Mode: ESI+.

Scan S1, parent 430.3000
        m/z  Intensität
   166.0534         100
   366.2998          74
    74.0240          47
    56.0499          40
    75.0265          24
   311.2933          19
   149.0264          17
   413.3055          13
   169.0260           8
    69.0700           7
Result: Fragments: 366.2998 C22H40NO3+, 311.2933 C20H39O2+, 166.0534 C5H12NO3S+, 75.0265 C3H7S+, 74.0240 C2H4NO2+, 56.0499 C3H6N+. Likely formula C23H43NO4S ([M+H]+, ion C23H44NO4S+). Class: Carboxylic acids and derivatives. Elutes at 417 s.

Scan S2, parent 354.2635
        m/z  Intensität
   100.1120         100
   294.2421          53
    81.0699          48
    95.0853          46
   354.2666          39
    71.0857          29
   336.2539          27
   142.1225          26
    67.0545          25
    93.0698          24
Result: Fragments: 336.2539 C20H34NO3+, 294.2421 C18H32NO2+, 95.0853 C7H11+, 81.0699 C6H9+, 71.0857 C5H11+, 67.0545 C5H7+. The ion is C20H36NO4+. Elutes at 330 s.

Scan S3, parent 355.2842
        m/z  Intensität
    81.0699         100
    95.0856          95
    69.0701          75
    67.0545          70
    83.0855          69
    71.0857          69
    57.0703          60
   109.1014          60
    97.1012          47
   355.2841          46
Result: The ion is C21H39O4+. Elutes at 403 s.

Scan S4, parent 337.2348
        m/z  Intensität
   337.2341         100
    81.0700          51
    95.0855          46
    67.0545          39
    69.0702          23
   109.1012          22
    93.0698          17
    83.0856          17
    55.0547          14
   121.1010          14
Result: Ion formula probably C18H34NaO4+. Elutes at 353 s.

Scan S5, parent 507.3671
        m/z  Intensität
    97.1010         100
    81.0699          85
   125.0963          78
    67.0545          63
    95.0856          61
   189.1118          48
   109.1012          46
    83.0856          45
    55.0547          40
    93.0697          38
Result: The ion is C30H51O6+. Elutes at 420 s.

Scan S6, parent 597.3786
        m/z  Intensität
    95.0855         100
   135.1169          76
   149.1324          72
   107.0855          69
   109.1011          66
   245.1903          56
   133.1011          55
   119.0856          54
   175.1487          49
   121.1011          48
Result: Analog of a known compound (CC(=O)OCC1(C)C(OC(C)=O)CCC2(C)CC3CCC4=C(CC(=O)C5C4(C)CCC(OC(C)=O)C5(C)C)CC3(C)CC21); mass difference -2.0157, -H2. Likely C36H52O7, observed as [M+H]+. The formula is firmer than the structure. Elutes at 320 s.

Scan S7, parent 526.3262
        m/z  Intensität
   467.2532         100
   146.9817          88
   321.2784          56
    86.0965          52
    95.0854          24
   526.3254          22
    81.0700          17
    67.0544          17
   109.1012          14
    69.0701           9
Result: Likely formula C26H50NO6P ([M+Na]+, ion C26H50NNaO6P+). Elutes at 381 s.
Possible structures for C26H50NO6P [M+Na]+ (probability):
  CCCCCC=CCC=CCCCCCCCC(=O)OCCCOP(=O)([O-])OCC[N+](C)(C)C (in silico) 0.13
  CCCCCC=CCC=CCCCCCCCC1OCC(COP(=O)([O-])OCC[N+](C)(C)C)O1 0.11
  not listed 0.76

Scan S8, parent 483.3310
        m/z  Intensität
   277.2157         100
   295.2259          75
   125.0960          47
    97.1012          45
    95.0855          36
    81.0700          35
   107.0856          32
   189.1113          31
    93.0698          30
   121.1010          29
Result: The ion is C27H47O7+. Another ion of the same compound would help confirm this. Elutes at 326 s.

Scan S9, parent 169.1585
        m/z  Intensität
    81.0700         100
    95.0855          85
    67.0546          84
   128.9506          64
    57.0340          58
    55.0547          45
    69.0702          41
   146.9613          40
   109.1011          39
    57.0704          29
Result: Assigned ions: 95.0855 C7H11+, 81.0700 C6H9+, 69.0702 C5H9+, 67.0546 C5H7+, 57.0340 C3H5O+, 55.0547 C4H7+. Likely formula C11H20O ([M+H]+, ion C11H21O+). Elutes at 414 s.
Possible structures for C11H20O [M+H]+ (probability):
  2-undecenal, CCCCCCCCC=CC=O 0.18
  not listed 0.82

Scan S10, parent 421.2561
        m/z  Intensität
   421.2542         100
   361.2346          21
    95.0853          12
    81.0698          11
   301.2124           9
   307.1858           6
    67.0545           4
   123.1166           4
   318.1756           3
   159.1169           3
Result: Likely formula C22H38O6 ([M+Na]+, ion C22H38NaO6+). Elutes at 406 s.

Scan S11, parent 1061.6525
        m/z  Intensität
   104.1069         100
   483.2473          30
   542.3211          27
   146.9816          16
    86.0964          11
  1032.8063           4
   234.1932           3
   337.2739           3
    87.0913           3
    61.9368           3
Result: Peaks explained: 146.9816 C2H5NaO4P+, 104.1069 C5H14NO+, 86.0964 C5H12N+. The ion is C52H100N2NaO14P2+. Elutes at 364 s.

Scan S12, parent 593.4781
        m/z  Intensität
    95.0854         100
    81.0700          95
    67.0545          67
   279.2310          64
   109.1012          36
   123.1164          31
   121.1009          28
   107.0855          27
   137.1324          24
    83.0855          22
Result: Peaks explained: 279.2310 C18H31O2+, 123.1164 C9H15+, 109.1012 C8H13+, 95.0854 C7H11+, 81.0700 C6H9+, 67.0545 C5H7+. The ion is C36H65O6+. Elutes at 412 s.

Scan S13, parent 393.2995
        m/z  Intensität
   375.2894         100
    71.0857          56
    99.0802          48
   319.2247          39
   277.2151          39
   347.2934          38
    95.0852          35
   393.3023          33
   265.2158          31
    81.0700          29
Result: The ion is C24H41O4+. Elutes at 422 s.

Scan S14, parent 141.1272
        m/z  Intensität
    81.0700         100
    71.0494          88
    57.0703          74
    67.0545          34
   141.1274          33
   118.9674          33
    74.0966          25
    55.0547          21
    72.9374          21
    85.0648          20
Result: Likely formula C9H16O ([M+H]+, ion C9H17O+). Elutes at 323 s.
Possible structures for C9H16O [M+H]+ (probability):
  3,6-dimethylhepta-1,5-dien-3-ol, C=CC(C)(O)CC=C(C)C 0.08
  1-Nonen-4-one, C=CCC(=O)CCCCC 0.03
  not listed 0.89

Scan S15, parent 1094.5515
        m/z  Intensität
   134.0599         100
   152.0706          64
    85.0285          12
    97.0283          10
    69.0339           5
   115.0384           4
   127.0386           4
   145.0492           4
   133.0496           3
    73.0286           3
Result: Main product ions: 152.0706 C8H10NO2+, 134.0599 C8H8NO+, 97.0283 C5H5O2+, 85.0285 C4H5O2+. The ion is C55H84NO21+. Class: Prenol lipids. Elutes at 304 s.

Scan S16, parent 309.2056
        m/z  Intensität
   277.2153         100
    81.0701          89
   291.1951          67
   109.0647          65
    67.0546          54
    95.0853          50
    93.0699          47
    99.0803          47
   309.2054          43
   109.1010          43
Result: Assigned ions: 291.1951 C18H27O3+, 109.0647 C7H9O+, 95.0853 C7H11+, 93.0699 C7H9+, 81.0701 C6H9+, 67.0546 C5H7+. Level 3: related to FA 18:3;O, with +O -H2 (+13.9793 Da). Likely C18H28O4, observed as [M+H]+. Reads as CH2 oxidized to a carbonyl. Treat the relationship as a lead only. Elutes at 405 s.

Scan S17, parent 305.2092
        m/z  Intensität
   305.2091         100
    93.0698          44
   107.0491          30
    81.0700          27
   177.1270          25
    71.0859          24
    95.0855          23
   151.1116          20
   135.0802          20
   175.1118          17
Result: Peaks explained: 107.0491 C7H7O+, 93.0698 C7H9+, 81.0700 C6H9+. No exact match. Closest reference: FA 18:4 ([M+H]+ 277.2162), shifted by +27.9949 (+CO). Likely C19H28O3, observed as [M+H]+. Treat the relationship as a lead only. Elutes at 389 s.

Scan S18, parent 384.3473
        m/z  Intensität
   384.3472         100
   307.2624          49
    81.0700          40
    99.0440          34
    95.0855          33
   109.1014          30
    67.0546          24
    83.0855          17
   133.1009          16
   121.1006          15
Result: Ion formula probably C23H46NO3+. Elutes at 341 s.

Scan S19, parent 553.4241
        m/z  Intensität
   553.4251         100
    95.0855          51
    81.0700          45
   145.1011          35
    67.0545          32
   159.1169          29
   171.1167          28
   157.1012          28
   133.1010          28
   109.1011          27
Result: Peaks explained: 95.0855 C7H11+, 81.0700 C6H9+. Ion formula probably C36H57O4+. Elutes at 360 s.

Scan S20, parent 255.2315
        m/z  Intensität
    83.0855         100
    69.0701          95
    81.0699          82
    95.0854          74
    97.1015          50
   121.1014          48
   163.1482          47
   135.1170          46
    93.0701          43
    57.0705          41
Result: The ion is C16H31O2+. Elutes at 385 s.

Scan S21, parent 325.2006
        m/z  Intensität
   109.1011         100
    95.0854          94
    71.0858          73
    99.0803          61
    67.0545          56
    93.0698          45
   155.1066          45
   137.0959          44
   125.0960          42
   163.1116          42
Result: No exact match. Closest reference: FA 18:3;O2 ([M+H-H2O]+ 293.2111), shifted by +31.9898 (+O2). Ion formula C18H29O5+. The link is tentative. Elutes at 337 s.

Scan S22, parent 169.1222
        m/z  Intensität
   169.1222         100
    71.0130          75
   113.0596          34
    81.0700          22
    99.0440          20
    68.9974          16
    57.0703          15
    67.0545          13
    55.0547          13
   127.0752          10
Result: Assigned ions: 113.0596 C6H9O2+, 99.0440 C5H7O2+, 81.0700 C6H9+, 71.0130 C3H3O2+, 68.9974 C3HO2+, 57.0703 C4H9+. The ion is C10H17O2+. Elutes at 410 s.

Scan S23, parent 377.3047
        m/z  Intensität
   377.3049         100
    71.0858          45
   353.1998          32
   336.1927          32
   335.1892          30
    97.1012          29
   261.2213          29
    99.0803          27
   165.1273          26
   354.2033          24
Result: Fragment formulas: 97.1012 C7H13+, 71.0858 C5H11+. The ion is C24H41O3+. Elutes at 413 s.

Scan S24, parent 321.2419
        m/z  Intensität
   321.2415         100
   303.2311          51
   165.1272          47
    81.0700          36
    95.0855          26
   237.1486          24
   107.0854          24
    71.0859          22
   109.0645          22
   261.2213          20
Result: Main product ions: 303.2311 C20H31O2+, 165.1272 C11H17O+. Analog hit: 8-hydroxy-8-(3-octyloxiran-2-yl)octanoic acid | CCCCCCCCC1OC1C(O)CCCCCCC(=O)O | [M+H-2H2O]+ | delta +42.0106 | +C2H2O. That gives C20H33O3+. Suggests an acetyl group added. The scaffold is a hypothesis. Elutes at 338 s.

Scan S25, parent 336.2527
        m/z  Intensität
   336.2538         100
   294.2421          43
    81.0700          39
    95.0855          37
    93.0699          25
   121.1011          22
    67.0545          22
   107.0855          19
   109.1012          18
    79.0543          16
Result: The ion is C20H34NO3+. Elutes at 387 s.

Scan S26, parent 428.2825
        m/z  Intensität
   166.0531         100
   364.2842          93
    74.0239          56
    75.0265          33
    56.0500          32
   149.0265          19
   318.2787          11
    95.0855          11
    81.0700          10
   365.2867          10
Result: Likely formula C23H41NO4S ([M+H]+, ion C23H42NO4S+). Elutes at 392 s.

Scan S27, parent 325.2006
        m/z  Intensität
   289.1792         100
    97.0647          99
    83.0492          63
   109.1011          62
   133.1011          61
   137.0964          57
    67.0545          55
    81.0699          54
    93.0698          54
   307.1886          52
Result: Fragment formulas: 289.1792 C18H25O3+, 137.0964 C9H13O+, 133.1011 C10H13+, 109.1011 C8H13+, 97.0647 C6H9O+, 67.0545 C5H7+. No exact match. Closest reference: FA 18:2;O3 ([M+H-2H2O]+ 293.2111), shifted by +31.9898 (+O2). That gives C18H29O5+. Most simply two more oxygens, position undetermined. Treat the relationship as a lead only. Elutes at 304 s.

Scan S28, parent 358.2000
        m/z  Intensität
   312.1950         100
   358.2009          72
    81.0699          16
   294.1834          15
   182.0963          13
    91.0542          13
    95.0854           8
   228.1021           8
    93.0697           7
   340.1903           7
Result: The ion is C21H28NO4+. Elutes at 331 s.

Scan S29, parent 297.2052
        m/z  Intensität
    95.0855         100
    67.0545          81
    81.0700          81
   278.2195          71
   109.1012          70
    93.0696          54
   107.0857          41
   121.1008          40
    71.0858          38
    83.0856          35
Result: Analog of FA 18:3;O; mass difference +1.9793, +O -CH2. Likely C17H28O4, observed as [M+H]+. The link is tentative. Elutes at 295 s.

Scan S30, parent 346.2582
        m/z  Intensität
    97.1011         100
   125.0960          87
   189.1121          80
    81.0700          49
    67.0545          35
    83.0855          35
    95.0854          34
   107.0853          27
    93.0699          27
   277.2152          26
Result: The ion is C18H36NO5+. Elutes at 349 s.

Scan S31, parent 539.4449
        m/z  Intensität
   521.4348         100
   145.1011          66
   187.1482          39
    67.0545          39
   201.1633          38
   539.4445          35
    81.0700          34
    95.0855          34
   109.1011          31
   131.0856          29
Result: Ion formula probably C36H59O3+. Elutes at 382 s.

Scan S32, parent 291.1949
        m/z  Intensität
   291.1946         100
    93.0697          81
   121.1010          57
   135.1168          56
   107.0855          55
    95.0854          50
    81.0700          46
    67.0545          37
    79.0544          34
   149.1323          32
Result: Assigned ions: 135.1168 C10H15+, 121.1010 C9H13+, 107.0855 C8H11+, 95.0854 C7H11+, 93.0697 C7H9+, 81.0700 C6H9+. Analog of FA 18:4; mass difference +13.9793, +O -H2. So [M+H]+ of C18H26O3. Probably CH2 oxidized to a carbonyl; the site is not known. The formula is firmer than the structure. Elutes at 422 s.

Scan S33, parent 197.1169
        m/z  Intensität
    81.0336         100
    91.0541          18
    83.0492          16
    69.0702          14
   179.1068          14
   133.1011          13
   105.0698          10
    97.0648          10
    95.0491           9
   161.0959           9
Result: Main product ions: 91.0541 C7H7+, 81.0336 C5H5O+. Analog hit: Dihydrojasmonic Acid | CCCCCC1C(=O)CCC1CC(=O)O | [M+H-H2O]+ | delta +1.9793 | +O -CH2. Ion formula C11H17O3+. The scaffold is a hypothesis. Elutes at 355 s.

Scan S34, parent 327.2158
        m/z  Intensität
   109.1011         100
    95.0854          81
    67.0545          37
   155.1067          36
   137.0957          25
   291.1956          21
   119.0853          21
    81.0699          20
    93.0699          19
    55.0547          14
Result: The ion is C18H31O5+. Elutes at 334 s.

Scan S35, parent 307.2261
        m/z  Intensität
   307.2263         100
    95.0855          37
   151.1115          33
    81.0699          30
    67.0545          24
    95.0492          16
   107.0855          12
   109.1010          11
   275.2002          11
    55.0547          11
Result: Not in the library, but it fragments like FA 18:3 methyl ester offset by +13.9793 = +O -H2. That gives C19H30O3 ([M+H]+). Suggests CH2 oxidized to a carbonyl. The link is tentative. Elutes at 419 s.

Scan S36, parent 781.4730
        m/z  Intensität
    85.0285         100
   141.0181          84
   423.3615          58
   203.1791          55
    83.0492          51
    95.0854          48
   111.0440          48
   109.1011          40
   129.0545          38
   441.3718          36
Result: Likely formula C42H68O13 ([M+H]+, ion C42H69O13+). Elutes at 300 s.

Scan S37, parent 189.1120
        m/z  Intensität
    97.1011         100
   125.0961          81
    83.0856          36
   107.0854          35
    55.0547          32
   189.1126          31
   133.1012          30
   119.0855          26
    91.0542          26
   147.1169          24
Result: Peaks explained: 125.0961 C8H13O+, 107.0854 C8H11+, 97.1011 C7H13+, 91.0542 C7H7+, 83.0856 C6H11+, 55.0547 C4H7+. The ion is C9H17O4+. Elutes at 323 s.

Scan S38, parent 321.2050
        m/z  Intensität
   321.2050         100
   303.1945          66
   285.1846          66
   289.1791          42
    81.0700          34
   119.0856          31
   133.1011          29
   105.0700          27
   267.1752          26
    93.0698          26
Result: The ion is C19H29O4+. Elutes at 306 s.

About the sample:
Source given for the study: C57BL/6N
MS platform: Q Exactive
Run details: material: control food; method: C18 reverse phase, positive mode, Q Exactive; latitude and longitude as deposited: 42.06 N, 87.67 W; time: pre sleep deprivation; extract: methanol-water (1:1)
Data set: ONR Primary - Stool
Accession: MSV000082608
